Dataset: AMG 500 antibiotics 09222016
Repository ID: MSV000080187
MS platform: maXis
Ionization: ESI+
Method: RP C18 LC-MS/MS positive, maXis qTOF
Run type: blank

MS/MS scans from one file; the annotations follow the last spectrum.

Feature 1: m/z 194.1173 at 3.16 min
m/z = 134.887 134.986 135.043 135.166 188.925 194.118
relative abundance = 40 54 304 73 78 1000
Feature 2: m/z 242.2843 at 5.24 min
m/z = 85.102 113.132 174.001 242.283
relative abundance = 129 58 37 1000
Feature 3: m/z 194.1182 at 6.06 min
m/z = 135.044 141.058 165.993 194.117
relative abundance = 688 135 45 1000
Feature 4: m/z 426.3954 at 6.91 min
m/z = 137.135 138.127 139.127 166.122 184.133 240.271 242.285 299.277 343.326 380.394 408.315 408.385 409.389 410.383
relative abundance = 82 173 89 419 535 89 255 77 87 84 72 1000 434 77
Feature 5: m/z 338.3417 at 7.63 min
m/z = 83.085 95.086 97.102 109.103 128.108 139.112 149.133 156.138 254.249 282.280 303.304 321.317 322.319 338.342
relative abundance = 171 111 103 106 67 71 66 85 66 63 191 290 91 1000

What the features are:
1 (194.1173): Composition C11H16NO2+; not identified further.
Peaks: 135.043 = C8H7O2+; 194.118 = C11H16NO2+ (precursor)
2 (242.2843): Composition C16H36N+; not identified further. Class: Organonitrogen compounds.
Peaks: 85.102 = C6H13+; 113.132 = C8H17+; 242.283 = C16H36N+ (precursor)
3 (194.1182): Composition C11H16NO2+; not identified further.
Peaks: 135.044 = C8H7O2+; 194.117 = C11H16NO2+ (precursor)
4 (426.3954): Ion C26H52NO3+, likely [M+H]+ of C26H51NO3; structure open. Class: Fatty Acyls.
Peaks: 138.127 = C9H16N+; 166.122 = C10H16NO+; 184.133 = C10H18NO2+; 242.285 = C16H36N+; 408.385 = C26H50NO2+
Candidates for C26H51NO3 [M+H]+, with the chance of each: CCCCCCCCCCCCCCCCNC(=O)CCCCCCCCC(=O)O (in silico), p=18%; none of these, p=82%
5 (338.3417): Ion C22H44NO+, likely [M+H]+ of C22H43NO; structure open. Class: Fatty Acyls.
Peaks: 83.085 = C6H11+; 95.086 = C7H11+; 97.102 = C7H13+; 139.112 = C9H15O+; 149.133 = C11H17+; 156.138 = C9H18NO+; 254.249 = C16H32NO+; 282.280 = C18H36NO+; 303.304 = C22H39+; 321.317 = C22H41O+; 338.342 = C22H44NO+ (precursor)
